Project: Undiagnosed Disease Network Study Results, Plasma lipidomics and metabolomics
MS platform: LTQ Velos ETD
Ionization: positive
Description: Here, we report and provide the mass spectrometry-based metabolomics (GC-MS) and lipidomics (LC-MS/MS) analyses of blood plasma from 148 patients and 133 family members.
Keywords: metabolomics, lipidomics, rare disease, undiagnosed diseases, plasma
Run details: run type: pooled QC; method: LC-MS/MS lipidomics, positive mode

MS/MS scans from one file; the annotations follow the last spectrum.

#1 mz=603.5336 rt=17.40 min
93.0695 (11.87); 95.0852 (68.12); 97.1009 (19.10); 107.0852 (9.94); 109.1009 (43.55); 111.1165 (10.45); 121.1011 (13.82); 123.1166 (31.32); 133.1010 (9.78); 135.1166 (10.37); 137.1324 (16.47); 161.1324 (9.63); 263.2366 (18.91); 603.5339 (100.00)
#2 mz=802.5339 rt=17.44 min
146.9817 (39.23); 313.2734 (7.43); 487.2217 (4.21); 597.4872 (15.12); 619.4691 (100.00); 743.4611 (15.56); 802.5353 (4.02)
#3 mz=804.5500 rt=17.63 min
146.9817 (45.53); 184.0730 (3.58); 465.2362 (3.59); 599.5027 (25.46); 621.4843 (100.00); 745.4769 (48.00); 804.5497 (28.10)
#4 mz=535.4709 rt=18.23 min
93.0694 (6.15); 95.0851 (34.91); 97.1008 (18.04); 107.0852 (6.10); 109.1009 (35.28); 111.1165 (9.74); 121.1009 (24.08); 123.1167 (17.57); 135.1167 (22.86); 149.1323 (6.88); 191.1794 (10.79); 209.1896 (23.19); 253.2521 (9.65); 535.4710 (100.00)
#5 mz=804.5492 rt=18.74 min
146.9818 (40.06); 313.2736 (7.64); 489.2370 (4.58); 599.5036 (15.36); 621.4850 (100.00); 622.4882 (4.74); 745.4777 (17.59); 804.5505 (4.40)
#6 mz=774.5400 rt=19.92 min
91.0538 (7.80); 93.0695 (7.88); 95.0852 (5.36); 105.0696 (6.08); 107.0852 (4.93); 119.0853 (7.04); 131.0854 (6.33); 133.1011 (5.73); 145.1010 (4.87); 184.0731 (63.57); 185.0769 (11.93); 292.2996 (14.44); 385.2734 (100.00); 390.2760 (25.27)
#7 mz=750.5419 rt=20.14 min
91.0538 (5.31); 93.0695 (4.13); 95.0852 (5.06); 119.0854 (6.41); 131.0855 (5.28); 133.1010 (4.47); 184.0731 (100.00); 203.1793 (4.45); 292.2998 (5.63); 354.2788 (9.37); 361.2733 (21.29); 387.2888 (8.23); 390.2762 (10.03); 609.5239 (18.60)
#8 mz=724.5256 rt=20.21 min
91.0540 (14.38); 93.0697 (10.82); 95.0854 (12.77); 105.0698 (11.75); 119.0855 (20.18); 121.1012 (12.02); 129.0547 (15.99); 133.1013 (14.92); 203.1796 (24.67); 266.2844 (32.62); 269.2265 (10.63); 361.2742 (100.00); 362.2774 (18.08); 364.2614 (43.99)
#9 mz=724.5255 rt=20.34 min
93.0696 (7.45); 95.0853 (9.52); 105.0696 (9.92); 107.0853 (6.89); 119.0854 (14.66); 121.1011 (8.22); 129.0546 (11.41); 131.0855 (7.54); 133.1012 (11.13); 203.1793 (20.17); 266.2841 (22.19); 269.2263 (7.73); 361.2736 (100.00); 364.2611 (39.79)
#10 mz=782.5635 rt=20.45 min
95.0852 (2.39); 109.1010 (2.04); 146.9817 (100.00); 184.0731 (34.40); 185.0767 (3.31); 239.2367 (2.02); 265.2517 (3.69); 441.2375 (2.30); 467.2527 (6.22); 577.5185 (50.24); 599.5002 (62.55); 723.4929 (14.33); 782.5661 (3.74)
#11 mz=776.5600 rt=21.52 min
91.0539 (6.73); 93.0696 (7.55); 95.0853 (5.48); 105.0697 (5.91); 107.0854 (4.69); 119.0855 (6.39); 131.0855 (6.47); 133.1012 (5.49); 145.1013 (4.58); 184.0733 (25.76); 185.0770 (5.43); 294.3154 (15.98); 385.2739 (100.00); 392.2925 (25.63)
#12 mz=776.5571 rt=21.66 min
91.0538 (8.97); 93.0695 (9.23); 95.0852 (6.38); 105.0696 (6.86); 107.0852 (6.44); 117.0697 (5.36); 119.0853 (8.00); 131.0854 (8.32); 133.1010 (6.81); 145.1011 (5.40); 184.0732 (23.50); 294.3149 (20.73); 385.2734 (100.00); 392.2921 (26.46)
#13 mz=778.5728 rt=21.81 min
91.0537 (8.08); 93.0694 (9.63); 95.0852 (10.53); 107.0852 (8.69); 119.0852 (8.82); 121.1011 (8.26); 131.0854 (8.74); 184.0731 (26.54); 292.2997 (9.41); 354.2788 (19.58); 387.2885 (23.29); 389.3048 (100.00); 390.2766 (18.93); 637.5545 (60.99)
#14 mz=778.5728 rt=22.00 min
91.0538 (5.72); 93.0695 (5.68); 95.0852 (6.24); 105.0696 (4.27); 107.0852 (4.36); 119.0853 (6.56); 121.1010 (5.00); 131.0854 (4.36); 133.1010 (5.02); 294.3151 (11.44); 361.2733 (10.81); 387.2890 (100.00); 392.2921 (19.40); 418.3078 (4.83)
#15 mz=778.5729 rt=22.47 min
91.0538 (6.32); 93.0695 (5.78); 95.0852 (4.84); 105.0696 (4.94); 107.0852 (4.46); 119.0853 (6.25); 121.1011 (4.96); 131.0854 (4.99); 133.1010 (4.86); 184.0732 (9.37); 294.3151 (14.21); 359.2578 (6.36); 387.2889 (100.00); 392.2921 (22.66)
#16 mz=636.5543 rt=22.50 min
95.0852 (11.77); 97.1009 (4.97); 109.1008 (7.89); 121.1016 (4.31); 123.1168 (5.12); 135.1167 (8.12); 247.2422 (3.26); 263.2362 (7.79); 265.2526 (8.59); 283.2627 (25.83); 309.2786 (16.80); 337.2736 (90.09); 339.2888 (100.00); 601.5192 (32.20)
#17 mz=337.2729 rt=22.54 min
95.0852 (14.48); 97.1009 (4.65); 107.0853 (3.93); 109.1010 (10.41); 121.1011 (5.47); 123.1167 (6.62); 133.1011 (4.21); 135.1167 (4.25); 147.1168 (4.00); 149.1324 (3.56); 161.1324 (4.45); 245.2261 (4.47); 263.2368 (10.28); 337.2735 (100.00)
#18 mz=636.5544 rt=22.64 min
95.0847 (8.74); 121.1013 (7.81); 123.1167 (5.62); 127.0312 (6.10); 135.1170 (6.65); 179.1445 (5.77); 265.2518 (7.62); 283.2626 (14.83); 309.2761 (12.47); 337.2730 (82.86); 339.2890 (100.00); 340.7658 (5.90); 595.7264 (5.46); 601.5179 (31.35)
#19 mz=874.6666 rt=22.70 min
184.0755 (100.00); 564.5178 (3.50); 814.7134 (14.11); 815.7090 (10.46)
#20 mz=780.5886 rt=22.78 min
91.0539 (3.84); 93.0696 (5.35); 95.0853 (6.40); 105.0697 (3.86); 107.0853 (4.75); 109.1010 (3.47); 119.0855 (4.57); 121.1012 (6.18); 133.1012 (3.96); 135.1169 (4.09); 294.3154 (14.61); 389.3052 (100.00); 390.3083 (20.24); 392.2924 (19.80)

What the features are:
1 (603.5336): Likely formula C39H72O5 ([M+H-H2O]+, ion C39H71O4+). Class: Glycerolipids.
Assigned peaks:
- 93.0695: C7H9+
- 95.0852: C7H11+
- 97.1009: C7H13+
- 107.0852: C8H11+
- 109.1009: C8H13+
- 111.1165: C8H15+
- 121.1011: C9H13+
- 123.1166: C9H15+
- 133.1010: C10H13+
- 135.1166: C10H15+
- 137.1324: C10H17+
- 161.1324: C12H17+
- 263.2366: C18H31O+
- 603.5339: C39H71O4+ (precursor)
2 (802.5339): Likely formula C44H78NO8P ([M+Na]+, ion C44H78NNaO8P+). Class: Glycerophospholipids.
Assigned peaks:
- 146.9817: C2H5NaO4P+
- 313.2734: C19H37O3+
- 487.2217: C25H37NaO6P+
- 743.4611: C41H69NaO8P+ loss of C3H9N
- 802.5353: C44H78NNaO8P+ (precursor)
3 (804.5500): Likely formula C44H80NO8P ([M+Na]+, ion C44H80NNaO8P+). Class: Glycerophospholipids.
Assigned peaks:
- 146.9817: C2H5NaO4P+
- 745.4769: C41H71NaO8P+ loss of C3H9N
- 804.5497: C44H80NNaO8P+ (precursor)
4 (535.4709): Ion formula C34H63O4+; adduct and structure open. Class: Glycerolipids.
Assigned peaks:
- 93.0694: C7H9+
- 95.0851: C7H11+
- 97.1008: C7H13+
- 107.0852: C8H11+
- 109.1009: C8H13+
- 111.1165: C8H15+
- 121.1009: C9H13+
- 123.1167: C9H15+
- 135.1167: C10H15+
- 149.1323: C11H17+
- 191.1794: C14H23+
- 209.1896: C14H25O+
- 253.2521: C17H33O+
- 535.4710: C34H63O4+ (precursor)
5 (804.5492): Likely formula C44H80NO8P ([M+Na]+, ion C44H80NNaO8P+). Class: Glycerophospholipids.
Assigned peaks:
- 146.9818: C2H5NaO4P+
- 313.2736: C19H37O3+
- 489.2370: C25H39NaO6P+
- 599.5036: C39H67O4+
- 745.4777: C41H71NaO8P+ loss of C3H9N
- 804.5505: C44H80NNaO8P+ (precursor)
6 (774.5400): Ion formula C45H77NO7P+; adduct and structure open. Class: Glycerophospholipids. Estimated probability 1.00.
Assigned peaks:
- 91.0538: C7H7+
- 93.0695: C7H9+
- 95.0852: C7H11+
- 105.0696: C8H9+
- 107.0852: C8H11+
- 119.0853: C9H11+
- 131.0854: C10H11+
- 133.1011: C10H13+
- 145.1010: C11H13+
- 184.0731: C5H15NO4P+
- 292.2996: C20H38N+
- 385.2734: C25H37O3+
- 390.2760: C20H41NO4P+
7 (750.5419): Ion formula C43H77NO7P+; adduct and structure open. Class: Glycerophospholipids. Estimated probability 0.99.
Assigned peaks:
- 91.0538: C7H7+
- 93.0695: C7H9+
- 95.0852: C7H11+
- 119.0854: C9H11+
- 131.0855: C10H11+
- 133.1010: C10H13+
- 184.0731: C5H15NO4P+
- 203.1793: C15H23+
- 292.2998: C20H38N+
- 354.2788: C24H36NO+
- 361.2733: C23H37O3+
- 387.2888: C25H39O3+
- 390.2762: C20H41NO4P+
- 609.5239: C41H69O3+
8 (724.5256): Ion formula C41H75NO7P+; adduct and structure open. Class: Glycerophospholipids. Estimated probability 1.00.
Assigned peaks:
- 91.0540: C7H7+
- 93.0697: C7H9+
- 95.0854: C7H11+
- 105.0698: C8H9+
- 119.0855: C9H11+
- 121.1012: C9H13+
- 129.0547: C6H9O3+
- 133.1013: C10H13+
- 203.1796: C15H23+
- 266.2844: C18H36N+
- 269.2265: C20H29+
- 361.2742: C23H37O3+
9 (724.5255): Ion formula C41H75NO7P+; adduct and structure open. Class: Glycerophospholipids.
Assigned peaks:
- 93.0696: C7H9+
- 95.0853: C7H11+
- 105.0696: C8H9+
- 107.0853: C8H11+
- 119.0854: C9H11+
- 121.1011: C9H13+
- 129.0546: C6H9O3+
- 131.0855: C10H11+
- 133.1012: C10H13+
- 203.1793: C15H23+
- 266.2841: C18H36N+
- 269.2263: C20H29+
- 361.2736: C23H37O3+
10 (782.5635): [M+Na]+ of PC 34:1, C42H82NO8P. Estimated probability 0.97.
Assigned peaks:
- 146.9817: C2H5NaO4P+
- 467.2527: C23H41NaO6P+
- 723.4929: C39H73NaO8P+ loss of C3H9N
- 782.5661: C42H82NNaO8P+ (precursor)
11 (776.5600): Ion formula C45H79NO7P+; adduct and structure open. Class: Glycerophospholipids. Estimated probability 1.00.
Assigned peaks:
- 91.0539: C7H7+
- 93.0696: C7H9+
- 95.0853: C7H11+
- 105.0697: C8H9+
- 107.0854: C8H11+
- 119.0855: C9H11+
- 131.0855: C10H11+
- 133.1012: C10H13+
- 145.1013: C11H13+
- 184.0733: C5H15NO4P+
- 294.3154: C20H40N+
- 385.2739: C25H37O3+
12 (776.5571): Ion formula C45H79NO7P+; adduct and structure open. Class: Glycerophospholipids. Estimated probability 1.00.
Assigned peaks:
- 91.0538: C7H7+
- 93.0695: C7H9+
- 95.0852: C7H11+
- 105.0696: C8H9+
- 107.0852: C8H11+
- 117.0697: C9H9+
- 119.0853: C9H11+
- 131.0854: C10H11+
- 133.1010: C10H13+
- 145.1011: C11H13+
- 184.0732: C5H15NO4P+
- 294.3149: C20H40N+
- 385.2734: C25H37O3+
- 392.2921: C20H43NO4P+
13 (778.5728): Ion formula C45H81NO7P+; adduct and structure open. Class: Glycerophospholipids. Estimated probability 1.00.
Assigned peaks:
- 91.0537: C7H7+
- 93.0694: C7H9+
- 95.0852: C7H11+
- 107.0852: C8H11+
- 119.0852: C9H11+
- 121.1011: C9H13+
- 131.0854: C10H11+
- 184.0731: C5H15NO4P+
- 292.2997: C20H38N+
- 354.2788: C24H36NO+
- 387.2885: C25H39O3+
- 389.3048: C25H41O3+
- 637.5545: C43H73O3+
14 (778.5728): Ion formula C45H81NO7P+; adduct and structure open. Class: Glycerophospholipids.
Assigned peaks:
- 91.0538: C7H7+
- 93.0695: C7H9+
- 95.0852: C7H11+
- 105.0696: C8H9+
- 107.0852: C8H11+
- 119.0853: C9H11+
- 121.1010: C9H13+
- 131.0854: C10H11+
- 133.1010: C10H13+
- 294.3151: C20H40N+
- 361.2733: C23H37O3+
- 387.2890: C25H39O3+
- 392.2921: C20H43NO4P+
15 (778.5729): Ion formula C45H81NO7P+; adduct and structure open. Class: Glycerophospholipids.
Assigned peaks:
- 91.0538: C7H7+
- 93.0695: C7H9+
- 95.0852: C7H11+
- 105.0696: C8H9+
- 107.0852: C8H11+
- 119.0853: C9H11+
- 121.1011: C9H13+
- 131.0854: C10H11+
- 133.1010: C10H13+
- 184.0732: C5H15NO4P+
- 294.3151: C20H40N+
- 359.2578: C23H35O3+
- 387.2889: C25H39O3+
- 392.2921: C20H43NO4P+
16 (636.5543): Lipid: DG 18:1_18:2 (C39H70O5, [M+NH4]+). Chain lengths come from the fragments; sn-positions and double-bond positions are open.
Assigned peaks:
- 95.0852: C7H11+
- 97.1009: C7H13+
- 109.1008: C8H13+
- 121.1016: C9H13+
- 123.1168: C9H15+
- 135.1167: C10H15+
- 263.2362: C18H31O+
- 265.2526: C18H33O+
- 283.2627: C18H35O2+
- 309.2786: C20H37O2+
- 337.2736: C21H37O3+
- 339.2888: C21H39O3+
- 601.5192: C39H69O4+ loss of H2O + NH3
17 (337.2729): Ion formula C21H37O3+; adduct and structure open.
Assigned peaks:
- 95.0852: C7H11+
- 97.1009: C7H13+
- 107.0853: C8H11+
- 109.1010: C8H13+
- 121.1011: C9H13+
- 123.1167: C9H15+
- 133.1011: C10H13+
- 135.1167: C10H15+
- 147.1168: C11H15+
- 149.1324: C11H17+
- 161.1324: C12H17+
- 245.2261: C18H29+ loss of C3H8O3
- 263.2368: C18H31O+ loss of C3H6O2
- 337.2735: C21H37O3+ (precursor)
18 (636.5544): Fragments are those of a diacylglycerol. Mass fits DG 18:1_18:2, C39H70O5, as [M+NH4]+.
Assigned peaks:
- 95.0847: C7H11+
- 121.1013: C9H13+
- 123.1167: C9H15+
- 135.1170: C10H15+
- 265.2518: C18H33O+
- 283.2626: C18H35O2+
- 337.2730: C21H37O3+
- 339.2890: C21H39O3+
- 601.5179: C39H69O4+ loss of H2O + NH3
19 (874.6666): Likely formula C52H92NO7P ([M+H]+, ion C52H93NO7P+). Class: Glycerophospholipids.
Assigned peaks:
- 184.0755: C12H10NO+
20 (780.5886): Ion formula C45H83NO7P+; adduct and structure open. Class: Glycerophospholipids.
Assigned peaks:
- 93.0696: C7H9+
- 95.0853: C7H11+
- 107.0853: C8H11+
- 119.0855: C9H11+
- 121.1012: C9H13+
- 135.1169: C10H15+
- 294.3154: C20H40N+
- 389.3052: C25H41O3+
